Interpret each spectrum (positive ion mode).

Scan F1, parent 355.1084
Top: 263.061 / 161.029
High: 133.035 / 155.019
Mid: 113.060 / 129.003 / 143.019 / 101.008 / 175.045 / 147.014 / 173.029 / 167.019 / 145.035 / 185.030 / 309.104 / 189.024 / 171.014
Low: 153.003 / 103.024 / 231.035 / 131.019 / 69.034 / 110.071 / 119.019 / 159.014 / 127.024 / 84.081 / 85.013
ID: Not annotated. RT 21 s.

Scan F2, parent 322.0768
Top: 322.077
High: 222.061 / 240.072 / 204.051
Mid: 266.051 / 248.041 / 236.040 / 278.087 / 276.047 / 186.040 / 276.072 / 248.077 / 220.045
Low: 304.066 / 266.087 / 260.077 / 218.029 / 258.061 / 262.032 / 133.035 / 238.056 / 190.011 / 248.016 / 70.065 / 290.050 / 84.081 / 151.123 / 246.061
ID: Best formula C11H15NO10 as [M+H]+; not identified further. RT 21 s.
Fragment ions: 322.077 C11H16NO10+ precursor | 304.066 C11H14NO9+ (H2O lost) | 290.050 C10H12NO9+ (CH4O lost) | 278.087 C10H16NO8+ (CO2 lost) | 276.072 C10H14NO8+ (CH2O2 lost) | 276.047 C10H12O9+• | 266.087 C9H16NO8+ (C2O2 lost) | 266.051 C8H12NO9+ (C3H4O lost) | 260.077 C10H14NO7+ (CH2O3 lost) | 258.061 C10H12NO7+ (CH2O2 + H2O lost) | 248.077 C9H14NO7+ (C2H2O3 lost) | 248.041 C8H10NO8+ (C3H6O2 lost) | 246.061 C9H12NO7+ (C2H4O3 lost) | 240.072 C7H14NO8+ (C4H2O2 lost) | 238.056 C7H12NO8+ (C4H4O2 lost) | 236.040 C7H10NO8+ (C4H6O2 lost) | 222.061 C7H12NO7+ (C4H4O3 lost) | 220.045 C7H10NO7+ (C4H6O3 lost) | 218.029 C7H8NO7+ (C4H8O3 lost) | 204.051 C7H10NO6+ (C4H6O4 lost) | 186.040 C7H8NO5+ (C4H8O5 lost) | 84.081 C5H10N+ | 70.065 C4H8N+

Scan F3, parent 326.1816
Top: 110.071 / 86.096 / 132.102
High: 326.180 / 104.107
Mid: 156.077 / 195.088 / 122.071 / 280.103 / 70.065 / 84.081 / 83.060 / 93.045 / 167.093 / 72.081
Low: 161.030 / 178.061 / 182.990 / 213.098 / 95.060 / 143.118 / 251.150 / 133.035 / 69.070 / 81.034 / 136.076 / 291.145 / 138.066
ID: C14H24N5O4+; most likely C14H23N5O4 as [M+H]+. No structure assigned. Likely class: Polypeptides. RT 26 s.
Fragment ions: 326.180 C14H24N5O4+ precursor | 195.088 C8H11N4O2+ (C6H13NO2 lost) | 178.061 C8H8N3O2+ (C6H16N2O2 lost) | 167.093 C7H11N4O+ (C7H13NO3 lost) | 156.077 C6H10N3O2+ (C8H14N2O2 lost) | 132.102 C6H14NO2+ (C8H10N4O2 lost) | 122.071 C6H8N3+ | 110.071 C5H8N3+ | 104.107 C5H14NO+ | 93.045 C5H5N2+ | 86.096 C5H12N+ | 84.081 C5H10N+ | 83.060 C4H7N2+ | 72.081 C4H10N+ | 70.065 C4H8N+

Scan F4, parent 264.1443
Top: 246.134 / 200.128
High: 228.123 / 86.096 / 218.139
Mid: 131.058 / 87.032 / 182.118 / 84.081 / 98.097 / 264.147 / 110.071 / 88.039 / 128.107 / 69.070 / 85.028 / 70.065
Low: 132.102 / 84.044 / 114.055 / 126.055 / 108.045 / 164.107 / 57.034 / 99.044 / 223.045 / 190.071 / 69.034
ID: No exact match. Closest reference: a known compound, CC(C)(C)C(N)C(=O)OCC(=O)C(O)C(O)C(O)CO ([M+H]+ 294.1547), shifted by -30.0106 (-CH2O). Ion C11H22NO6+, neutral C11H21NO6. Treat the relationship as a lead only. RT 28 s.
Fragment ions: 264.147 C11H22NO6+ precursor | 246.134 C11H20NO5+ (H2O lost) | 228.123 C11H18NO4+ (2 H2O lost) | 218.139 C10H20NO4+ (CH2O2 lost) | 200.128 C10H18NO3+ (CH2O2 + H2O lost) | 182.118 C10H16NO2+ (CH6O4 lost) | 164.107 C10H14NO+ (CH8O5 lost) | 132.102 C6H14NO2+ (C5H8O4 lost) | 128.107 C7H14NO+ (C4H8O5 lost) | 126.055 C6H8NO2+ (C5H14O4 lost) | 98.097 C6H12N+ (C5H10O6 lost) | 86.096 C5H12N+ (C6H10O6 lost) | 85.028 C4H5O2+ (C7H17NO4 lost) | 84.081 C5H10N+ (C6H12O6 lost) | 69.070 C5H9+ (C6H13NO6 lost)

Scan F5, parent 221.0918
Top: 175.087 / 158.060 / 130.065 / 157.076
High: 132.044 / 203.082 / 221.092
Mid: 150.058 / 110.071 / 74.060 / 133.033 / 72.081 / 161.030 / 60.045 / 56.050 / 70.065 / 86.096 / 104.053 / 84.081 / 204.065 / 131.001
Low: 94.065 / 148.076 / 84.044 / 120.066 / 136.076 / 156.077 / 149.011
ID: C11H13N2O3+; most likely C11H12N2O3 as [M+H]+. No structure assigned. RT 29 s.
Structure candidates for C11H12N2O3 [M+H]+, most likely first: 0.38 Oxindolylalanine, NC(CC1C(=O)Nc2ccccc21)C(=O)O | 0.06 2-amino-3-(3-hydroxyindol-3-yl)propanoic acid, NC(CC1(O)C=Nc2ccccc21)C(=O)O | 0.04 O=CC1CC2(O)c3ccccc3NC2(O)N1 | 0.52 other
Fragment ions: 221.092 C11H13N2O3+ precursor | 204.065 C11H10NO3+ (NH3 lost) | 203.082 C11H11N2O2+ (H2O lost) | 175.087 C10H11N2O+ (CH2O2 lost) | 158.060 C10H8NO+ (CH5NO2 lost) | 157.076 C10H9N2+ (CH2O2 + H2O lost) | 132.044 C8H6NO+ (C3H7NO2 lost) | 130.065 C9H8N+ (C2H5NO3 lost) | 94.065 C6H8N+ (C5H5NO3 lost) | 84.081 C5H10N+ (C6H3NO3 lost) | 74.060 C3H8NO+ (C8H5NO2 lost) | 70.065 C4H8N+ (C7H5NO3 lost) | 60.045 C2H6NO+ (C9H7NO2 lost) | 56.050 C3H6N+ (C8H7NO3 lost)

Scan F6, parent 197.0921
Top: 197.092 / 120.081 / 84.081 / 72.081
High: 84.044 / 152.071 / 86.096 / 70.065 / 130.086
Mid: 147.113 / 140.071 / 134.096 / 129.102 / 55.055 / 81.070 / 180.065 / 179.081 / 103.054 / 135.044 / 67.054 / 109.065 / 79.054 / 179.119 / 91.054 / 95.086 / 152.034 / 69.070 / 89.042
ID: Ion formula C9H13N2O3+; adduct and structure open. RT 35 s.
Fragment ions: 197.092 C9H13N2O3+ precursor | 180.065 C9H10NO3+ (NH3 lost) | 179.081 C9H11N2O2+ (H2O lost) | 152.071 C8H10NO2+ (CH3NO lost) | 152.034 C7H6NO3+ (C2H7N lost) | 140.071 C7H10NO2+ (C2H3NO lost) | 135.044 C8H7O2+ (CH6N2O lost) | 130.086 C6H12NO2+ (C3HNO lost) | 120.081 C8H10N+ (CH3NO3 lost) | 109.065 C7H9O+ (C2H4N2O2 lost) | 103.054 C8H7+ (CH6N2O3 lost) | 95.086 C7H11+ (C2H2N2O3 lost) | 91.054 C7H7+ (C2H6N2O3 lost) | 84.081 C5H10N+ (C4H3NO3 lost) | 84.044 C4H6NO+ (C5H7NO2 lost) | 81.070 C6H9+ (C3H4N2O3 lost) | 79.054 C6H7+ (C3H6N2O3 lost) | 72.081 C4H10N+ (C5H3NO3 lost) | 70.065 C4H8N+ (C5H5NO3 lost) | 69.070 C5H9+ (C4H4N2O3 lost) | 67.054 C5H7+ (C4H6N2O3 lost) | 55.055 C4H7+ (C5H6N2O3 lost)

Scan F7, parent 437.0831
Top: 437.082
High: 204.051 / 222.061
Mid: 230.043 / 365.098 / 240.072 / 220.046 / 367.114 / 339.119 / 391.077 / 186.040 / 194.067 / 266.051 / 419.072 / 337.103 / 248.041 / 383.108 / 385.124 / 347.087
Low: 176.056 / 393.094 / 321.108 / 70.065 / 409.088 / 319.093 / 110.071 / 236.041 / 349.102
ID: Best formula C18H16N2O11 as [M+H]+; not identified further. RT 42 s.
Fragment ions: 437.082 C18H17N2O11+ precursor | 419.072 C18H15N2O10+ (H2O lost) | 409.088 C17H17N2O10+ (CO lost) | 393.094 C17H17N2O9+ (CO2 lost) | 391.077 C17H15N2O9+ (CH2O2 lost) | 365.098 C16H17N2O8+ (C2O3 lost) | 349.102 C16H17N2O7+ (C2O4 lost) | 347.087 C16H15N2O7+ (C2H2O4 lost) | 337.103 C15H17N2O7+ (C3O4 lost) | 321.108 C15H17N2O6+ (C3O5 lost) | 319.093 C15H15N2O6+ (C3H2O5 lost) | 266.051 C8H12NO9+ (C10H5NO2 lost) | 248.041 C8H10NO8+ (C10H7NO3 lost) | 236.041 C7H10NO8+ | 230.043 C9H10O7+• | 220.046 C7H10NO7+ | 204.051 C7H10NO6+ | 186.040 C7H8NO5+ | 176.056 C6H10NO5+ | 70.065 C4H8N+

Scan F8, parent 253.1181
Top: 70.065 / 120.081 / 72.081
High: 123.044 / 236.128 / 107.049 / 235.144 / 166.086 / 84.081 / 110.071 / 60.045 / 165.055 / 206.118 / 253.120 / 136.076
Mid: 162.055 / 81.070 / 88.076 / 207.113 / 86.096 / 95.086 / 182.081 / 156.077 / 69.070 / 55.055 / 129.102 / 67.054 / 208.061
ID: C12H17N2O4+; most likely C12H16N2O4 as [M+H]+. No structure assigned. RT 46 s.
Fragment ions: 253.120 C12H17N2O4+ precursor | 208.061 C10H10NO4+ (C2H7N lost) | 207.113 C11H15N2O2+ (CH2O2 lost) | 182.081 C9H12NO3+ (C3H5NO lost) | 166.086 C9H12NO2+ (C3H5NO2 lost) | 165.055 C9H9O3+ (C3H8N2O lost) | 162.055 C9H8NO2+ (C3H9NO2 lost) | 136.076 C8H10NO+ (C4H7NO3 lost) | 129.102 C6H13N2O+ (C6H4O3 lost) | 123.044 C7H7O2+ (C5H10N2O2 lost) | 120.081 C8H10N+ (C4H7NO4 lost) | 107.049 C7H7O+ (C5H10N2O3 lost) | 95.086 C7H11+ (C5H6N2O4 lost) | 88.076 C4H10NO+ (C8H7NO3 lost) | 86.096 C5H12N+ (C7H5NO4 lost) | 84.081 C5H10N+ (C7H7NO4 lost) | 81.070 C6H9+ (C6H8N2O4 lost) | 72.081 C4H10N+ (C8H7NO4 lost) | 70.065 C4H8N+ (C8H9NO4 lost) | 69.070 C5H9+ (C7H8N2O4 lost) | 67.054 C5H7+ (C7H10N2O4 lost) | 60.045 C2H6NO+ (C10H11NO3 lost) | 55.055 C4H7+ (C8H10N2O4 lost)

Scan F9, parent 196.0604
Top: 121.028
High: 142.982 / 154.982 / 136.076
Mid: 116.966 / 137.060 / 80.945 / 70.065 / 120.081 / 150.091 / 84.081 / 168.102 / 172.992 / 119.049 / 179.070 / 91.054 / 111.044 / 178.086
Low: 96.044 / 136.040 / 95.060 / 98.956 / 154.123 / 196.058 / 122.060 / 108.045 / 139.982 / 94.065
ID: C9H10NO4+; most likely C9H9NO4 as [M+H]+. No structure assigned. RT 58 s.
Structure candidates for C9H9NO4 [M+H]+, most likely first: 0.09 4-Hydroxyhippuric acid, O=C(O)CNC(=O)c1ccc(O)cc1 | 0.08 m-Hydroxyhippuric acid, O=C(O)CNC(=O)c1cccc(O)c1 | 0.05 Salicyluric acid, O=C(O)CNC(=O)c1ccccc1O | 0.78 other
Fragment ions: 196.058 C9H10NO4+ precursor | 137.060 C8H9O2+ (CHNO2 lost) | 136.040 C7H6NO2+ (C2H4O2 lost) | 121.028 C7H5O2+ (C2H5NO2 lost) | 119.049 C8H7O+ (CH3NO3 lost) | 111.044 C6H7O2+ (C3H3NO2 lost) | 96.044 C5H6NO+ (C4H4O3 lost) | 91.054 C7H7+ (C2H3NO4 lost)

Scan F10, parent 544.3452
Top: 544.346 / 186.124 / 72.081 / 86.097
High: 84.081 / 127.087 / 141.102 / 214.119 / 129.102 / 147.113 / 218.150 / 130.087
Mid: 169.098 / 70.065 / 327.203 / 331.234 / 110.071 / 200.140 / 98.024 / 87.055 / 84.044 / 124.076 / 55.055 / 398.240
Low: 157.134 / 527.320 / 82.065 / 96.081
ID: C24H46N7O7+; most likely C24H45N7O7 as [M+H]+. No structure assigned. Likely class: Carboxylic acids and derivatives. RT 63 s.
Structure candidates for C24H45N7O7 [M+H]+, most likely first: 0.11 CCC(C)C(NC(=O)C(NC(=O)C(N)CC(N)=O)C(C)C)C(=O)NC(C)C(=O)NC(CCCCN)C(=O)O (in silico) | 0.89 other
Fragment ions: 544.346 C24H46N7O7+ precursor | 398.240 C18H32N5O5+ (C6H14N2O2 lost) | 331.234 C15H31N4O4+ | 327.203 C15H27N4O4+ | 218.150 C9H20N3O3+ | 214.119 C9H16N3O3+ | 200.140 C9H18N3O2+ | 186.124 C8H16N3O2+ | 169.098 C8H13N2O2+ | 147.113 C6H15N2O2+ | 141.102 C7H13N2O+ | 130.087 C6H12NO2+ | 129.102 C6H13N2O+ | 127.087 C6H11N2O+ | 124.076 C7H10NO+ | 110.071 C5H8N3+ | 98.024 C4H4NO2+ | 87.055 C3H7N2O+ | 86.097 C5H12N+ | 84.081 C5H10N+ | 84.044 C4H6NO+ | 72.081 C4H10N+ | 70.065 C4H8N+ | 55.055 C4H7+

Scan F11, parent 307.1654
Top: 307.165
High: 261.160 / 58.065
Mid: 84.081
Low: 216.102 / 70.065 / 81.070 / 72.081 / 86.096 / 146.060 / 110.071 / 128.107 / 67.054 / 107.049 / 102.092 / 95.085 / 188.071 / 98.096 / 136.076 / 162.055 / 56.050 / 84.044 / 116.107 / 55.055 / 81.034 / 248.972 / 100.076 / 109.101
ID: Ion formula C16H23N2O4+; adduct and structure open. RT 67 s.
Fragment ions: 307.165 C16H23N2O4+ precursor | 261.160 C15H21N2O2+ (CH2O2 lost) | 216.102 C13H14NO2+ (C3H9NO2 lost) | 188.071 C11H10NO2+ (C5H13NO2 lost) | 146.060 C9H8NO+ (C7H15NO3 lost) | 136.076 C8H10NO+ (C8H13NO3 lost) | 128.107 C7H14NO+ (C9H9NO3 lost) | 107.049 C7H7O+ | 102.092 C5H12NO+ | 98.096 C6H12N+ | 95.085 C7H11+ | 86.096 C5H12N+ | 84.081 C5H10N+ | 81.070 C6H9+ | 72.081 C4H10N+ | 70.065 C4H8N+ | 67.054 C5H7+ | 58.065 C3H8N+

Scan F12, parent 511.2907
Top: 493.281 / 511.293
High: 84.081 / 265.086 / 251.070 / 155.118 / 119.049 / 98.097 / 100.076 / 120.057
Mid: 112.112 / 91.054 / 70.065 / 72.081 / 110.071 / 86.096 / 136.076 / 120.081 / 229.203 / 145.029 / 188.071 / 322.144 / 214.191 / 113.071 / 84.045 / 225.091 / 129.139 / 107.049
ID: C28H39N4O5+; most likely C28H38N4O5 as [M+H]+. No structure assigned. RT 72 s.
Fragment ions: 511.293 C28H39N4O5+ precursor | 493.281 C28H37N4O4+ (H2O lost) | 322.144 C20H20NO3+ (C8H19N3O2 lost) | 265.086 C17H13O3+ | 251.070 C16H11O3+ | 229.203 C11H25N4O+ | 225.091 C15H13O2+ | 214.191 C11H24N3O+ | 188.071 C11H10NO2+ | 155.118 C8H15N2O+ | 145.029 C9H5O2+ | 136.076 C8H10NO+ | 129.139 C7H17N2+ | 120.081 C8H10N+ | 120.057 C8H8O+• | 119.049 C8H7O+ | 113.071 C5H9N2O+ | 112.112 C7H14N+ | 110.071 C5H8N3+ | 107.049 C7H7O+ | 100.076 C5H10NO+ | 98.097 C6H12N+ | 91.054 C7H7+ | 86.096 C5H12N+ | 84.081 C5H10N+ | 84.045 C4H6NO+ | 72.081 C4H10N+ | 70.065 C4H8N+

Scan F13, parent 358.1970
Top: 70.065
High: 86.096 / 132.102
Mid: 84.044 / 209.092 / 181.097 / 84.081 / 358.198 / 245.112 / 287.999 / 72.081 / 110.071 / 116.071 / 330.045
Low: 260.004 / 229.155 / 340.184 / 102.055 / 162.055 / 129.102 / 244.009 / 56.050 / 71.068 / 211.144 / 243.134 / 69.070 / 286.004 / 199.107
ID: C16H28N3O6+; most likely C16H27N3O6 as [M+H]+. No structure assigned. Likely class: Carboxylic acids and derivatives. RT 75 s.
Structure candidates for C16H27N3O6 [M+H]+, most likely first: 0.12 Pro-Glu-Ile, CCC(C)C(NC(=O)C(CCC(=O)O)NC(=O)C1CCCN1)C(=O)O | 0.03 Glu-Ile-Pro, CCC(C)C(NC(=O)C(N)CCC(=O)O)C(=O)N1CCCC1C(=O)O | 0.85 other
Fragment ions: 358.198 C16H28N3O6+ precursor | 245.112 C10H17N2O5+ (C6H11NO lost) | 229.155 C11H21N2O3+ (C5H7NO3 lost) | 209.092 C10H13N2O3+ (C6H15NO3 lost) | 181.097 C9H13N2O2+ (C7H15NO4 lost) | 132.102 C6H14NO2+ | 116.071 C5H10NO2+ | 110.071 C5H8N3+ | 86.096 C5H12N+ | 84.081 C5H10N+ | 84.044 C4H6NO+ | 72.081 C4H10N+ | 70.065 C4H8N+

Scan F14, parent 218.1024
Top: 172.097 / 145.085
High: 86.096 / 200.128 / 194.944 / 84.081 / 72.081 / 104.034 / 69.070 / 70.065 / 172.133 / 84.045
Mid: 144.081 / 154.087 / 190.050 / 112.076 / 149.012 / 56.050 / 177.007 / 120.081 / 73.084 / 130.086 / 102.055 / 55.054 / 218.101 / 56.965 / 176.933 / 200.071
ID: C9H16NO5+; most likely C9H15NO5 as [M+H]+. No structure assigned. Likely class: Carboxylic acids and derivatives. RT 78 s.
Structure candidates for C9H15NO5 [M+H]+, most likely first: 0.10 2-[(2-carboxyacetyl)amino]-3-methylpentanoic acid, CCC(C)C(NC(=O)CC(=O)O)C(=O)O (in silico) | 0.05 CCC(C)C(NC(=O)C(=O)CO)C(=O)O (in silico) | 0.85 other
Fragment ions: 218.101 C9H16NO5+ precursor | 172.097 C8H14NO3+ (CH2O2 lost) | 154.087 C8H12NO2+ (CH2O2 + H2O lost) | 130.086 C6H12NO2+ (C3H4O3 lost) | 120.081 C8H10N+ (CH6O5 lost) | 112.076 C6H10NO+ (C3H6O4 lost) | 104.034 C3H6NO3+ (C6H10O2 lost) | 102.055 C4H8NO2+ (C5H8O3 lost) | 86.096 C5H12N+ (C4H4O5 lost) | 84.081 C5H10N+ (C4H6O5 lost) | 84.045 C4H6NO+ (C5H10O4 lost) | 72.081 C4H10N+ (C5H6O5 lost) | 70.065 C4H8N+ (C5H8O5 lost) | 69.070 C5H9+ (C4H7NO5 lost) | 56.050 C3H6N+ (C6H10O5 lost) | 55.054 C4H7+ (C5H9NO5 lost)

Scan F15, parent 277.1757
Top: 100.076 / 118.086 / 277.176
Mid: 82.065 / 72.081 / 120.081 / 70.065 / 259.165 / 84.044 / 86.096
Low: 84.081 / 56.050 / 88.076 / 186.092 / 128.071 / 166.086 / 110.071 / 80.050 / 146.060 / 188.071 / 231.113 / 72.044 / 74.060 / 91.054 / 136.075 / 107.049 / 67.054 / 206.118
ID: C12H25N2O5+; most likely C12H24N2O5 as [M+H]+. No structure assigned. Likely class: Carboxylic acids and derivatives. RT 78 s.
Fragment ions: 277.176 C12H25N2O5+ precursor | 259.165 C12H23N2O4+ (H2O lost) | 120.081 C8H10N+ (C4H15NO5 lost) | 118.086 C5H12NO2+ (C7H13NO3 lost) | 100.076 C5H10NO+ (C7H15NO4 lost) | 88.076 C4H10NO+ (C8H15NO4 lost) | 86.096 C5H12N+ (C7H13NO5 lost) | 84.081 C5H10N+ (C7H15NO5 lost) | 84.044 C4H6NO+ (C8H19NO4 lost) | 82.065 C5H8N+ (C7H17NO5 lost) | 72.081 C4H10N+ | 70.065 C4H8N+ | 56.050 C3H6N+

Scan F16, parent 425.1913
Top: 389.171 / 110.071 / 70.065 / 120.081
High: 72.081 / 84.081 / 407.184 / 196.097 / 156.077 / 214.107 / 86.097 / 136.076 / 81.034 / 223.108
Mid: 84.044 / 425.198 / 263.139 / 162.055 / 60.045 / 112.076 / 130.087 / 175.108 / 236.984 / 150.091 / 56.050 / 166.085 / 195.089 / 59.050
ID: C20H29N2O8+; most likely C20H28N2O8 as [M+H]+. No structure assigned. RT 88 s.
Structure candidates for C20H28N2O8 [M+H]+, most likely first: 0.12 O=C(O)C(Cc1ccccc1)NC(=O)C1CCCN1CC(=O)C(O)C(O)C(O)CO (in silico) | 0.07 O=C(O)C(Cc1ccccc1)NC(=O)C1CCCN1CC1(O)OC(CO)C(O)C1O (in silico) | 0.81 other
Fragment ions: 389.171 C20H25N2O6+ (2 H2O lost) | 263.139 C14H19N2O3+ (C6H10O5 lost) | 223.108 C11H15N2O3+ | 214.107 C10H16NO4+ | 196.097 C10H14NO3+ | 175.108 C7H15N2O3+ | 166.085 C9H12NO2+ | 162.055 C9H8NO2+ | 150.091 C9H12NO+ | 136.076 C8H10NO+ | 130.087 C6H12NO2+ | 120.081 C8H10N+ | 86.097 C5H12N+ | 84.081 C5H10N+ | 84.044 C4H6NO+ | 81.034 C5H5O+ | 72.081 C4H10N+ | 70.065 C4H8N+ | 60.045 C2H6NO+ | 59.050 C3H7O+ | 56.050 C3H6N+

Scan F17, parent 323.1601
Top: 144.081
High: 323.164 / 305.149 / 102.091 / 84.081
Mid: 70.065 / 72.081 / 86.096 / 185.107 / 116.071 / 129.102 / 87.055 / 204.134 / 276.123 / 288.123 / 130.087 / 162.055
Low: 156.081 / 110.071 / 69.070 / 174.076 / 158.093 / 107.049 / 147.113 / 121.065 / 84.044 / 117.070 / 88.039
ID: C16H23N2O5+; most likely C16H22N2O5 as [M+H]+. No structure assigned. RT 91 s.
Fragment ions: 323.164 C16H23N2O5+ precursor | 305.149 C16H21N2O4+ (H2O lost) | 288.123 C16H18NO4+ (H2O + NH3 lost) | 276.123 C15H18NO4+ (CH5NO lost) | 185.107 C12H13N2+ (C4H10O5 lost) | 162.055 C9H8NO2+ (C7H15NO3 lost) | 156.081 C11H10N+ (C5H13NO5 lost) | 144.081 C10H10N+ (C6H13NO5 lost) | 130.087 C6H12NO2+ (C10H11NO3 lost) | 129.102 C6H13N2O+ (C10H10O4 lost) | 116.071 C5H10NO2+ | 102.091 C5H12NO+ | 87.055 C3H7N2O+ | 86.096 C5H12N+ | 84.081 C5H10N+ | 72.081 C4H10N+ | 70.065 C4H8N+

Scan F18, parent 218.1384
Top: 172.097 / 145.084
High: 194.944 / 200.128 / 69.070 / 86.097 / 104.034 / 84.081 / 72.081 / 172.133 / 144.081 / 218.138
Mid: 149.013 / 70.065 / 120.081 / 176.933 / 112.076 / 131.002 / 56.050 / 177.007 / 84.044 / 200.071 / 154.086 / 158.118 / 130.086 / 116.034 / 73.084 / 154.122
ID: Ion formula C10H20NO4+; adduct and structure open. RT 92 s.
Fragment ions: 218.138 C10H20NO4+ precursor | 200.128 C10H18NO3+ (H2O lost) | 172.133 C9H18NO2+ (CH2O2 lost) | 172.097 C8H14NO3+ (C2H6O lost) | 158.118 C8H16NO2+ (C2H4O2 lost) | 154.122 C9H16NO+ (CH2O2 + H2O lost) | 154.086 C8H12NO2+ (C2H8O2 lost) | 130.086 C6H12NO2+ (C4H8O2 lost) | 120.081 C8H10N+ (C2H10O4 lost) | 116.034 C4H6NO3+ (C6H14O lost) | 112.076 C6H10NO+ (C4H10O3 lost) | 104.034 C3H6NO3+ (C7H14O lost) | 86.097 C5H12N+ (C5H8O4 lost) | 84.081 C5H10N+ (C5H10O4 lost) | 84.044 C4H6NO+ (C6H14O3 lost) | 72.081 C4H10N+ (C6H10O4 lost) | 70.065 C4H8N+ (C6H12O4 lost) | 69.070 C5H9+ (C5H11NO4 lost) | 56.050 C3H6N+ (C7H14O4 lost)

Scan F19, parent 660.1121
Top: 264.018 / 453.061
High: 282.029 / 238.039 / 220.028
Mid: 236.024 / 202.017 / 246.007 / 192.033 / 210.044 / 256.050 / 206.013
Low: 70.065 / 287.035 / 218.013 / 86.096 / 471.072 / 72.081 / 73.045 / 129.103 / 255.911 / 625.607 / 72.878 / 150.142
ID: No confident match or formula. RT 95 s.

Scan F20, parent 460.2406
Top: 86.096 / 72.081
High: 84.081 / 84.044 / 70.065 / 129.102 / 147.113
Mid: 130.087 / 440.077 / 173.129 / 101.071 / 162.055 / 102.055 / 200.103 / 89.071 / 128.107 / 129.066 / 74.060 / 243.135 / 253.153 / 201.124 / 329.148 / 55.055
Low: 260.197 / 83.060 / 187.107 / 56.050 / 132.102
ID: C19H34N5O8+; most likely C19H33N5O8 as [M+H]+. No structure assigned. RT 102 s.
Fragment ions: 260.197 C12H26N3O3+ | 243.135 C11H19N2O4+ | 201.124 C9H17N2O3+ | 200.103 C8H14N3O3+ | 187.107 C8H15N2O3+ | 173.129 C8H17N2O2+ | 162.055 C9H8NO2+ | 147.113 C6H15N2O2+ | 132.102 C6H14NO2+ | 130.087 C6H12NO2+ | 129.102 C6H13N2O+ | 129.066 C5H9N2O2+ | 128.107 C7H14NO+ | 102.055 C4H8NO2+ | 101.071 C4H9N2O+ | 89.071 C3H9N2O+ | 86.096 C5H12N+ | 84.081 C5H10N+ | 84.044 C4H6NO+ | 83.060 C4H7N2+ | 74.060 C3H8NO+ | 72.081 C4H10N+ | 70.065 C4H8N+ | 56.050 C3H6N+ | 55.055 C4H7+

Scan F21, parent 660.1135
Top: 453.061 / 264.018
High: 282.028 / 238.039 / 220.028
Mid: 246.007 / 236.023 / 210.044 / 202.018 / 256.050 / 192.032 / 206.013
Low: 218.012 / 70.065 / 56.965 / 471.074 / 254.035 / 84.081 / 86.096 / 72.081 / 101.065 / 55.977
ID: Unassigned. RT 115 s.

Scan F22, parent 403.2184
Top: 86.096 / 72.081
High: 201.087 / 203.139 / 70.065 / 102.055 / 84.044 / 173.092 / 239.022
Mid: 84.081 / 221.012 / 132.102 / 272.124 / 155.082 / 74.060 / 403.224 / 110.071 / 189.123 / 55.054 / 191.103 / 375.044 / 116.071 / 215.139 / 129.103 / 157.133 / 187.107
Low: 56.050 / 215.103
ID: C17H31N4O7+; most likely C17H30N4O7 as [M+H]+. No structure assigned. RT 117 s.
Fragment ions: 272.124 C11H18N3O5+ (C6H13NO2 lost) | 215.139 C10H19N2O3+ (C7H12N2O4 lost) | 203.139 C9H19N2O3+ | 201.087 C8H13N2O4+ | 191.103 C7H15N2O4+ | 189.123 C8H17N2O3+ | 173.092 C7H13N2O3+ | 157.133 C8H17N2O+ | 155.082 C7H11N2O2+ | 132.102 C6H14NO2+ | 129.103 C6H13N2O+ | 116.071 C5H10NO2+ | 110.071 C5H8N3+ | 102.055 C4H8NO2+ | 86.096 C5H12N+ | 84.081 C5H10N+ | 84.044 C4H6NO+ | 74.060 C3H8NO+ | 72.081 C4H10N+ | 70.065 C4H8N+ | 55.054 C4H7+

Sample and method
Organism or sample type: Mus musculus
Mass spectrometer: Q Exactive
Preparation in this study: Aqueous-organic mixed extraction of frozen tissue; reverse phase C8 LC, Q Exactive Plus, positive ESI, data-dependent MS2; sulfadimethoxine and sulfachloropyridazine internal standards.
Sample: time: 12 days post infection; treatment: Trypanosoma cruzi infection; method: reverse phase C8, positive ESI, Q Exactive Plus, ddMS2; material: colon contents
Title: Mice GIMap Large-Intestine Positive
Accession: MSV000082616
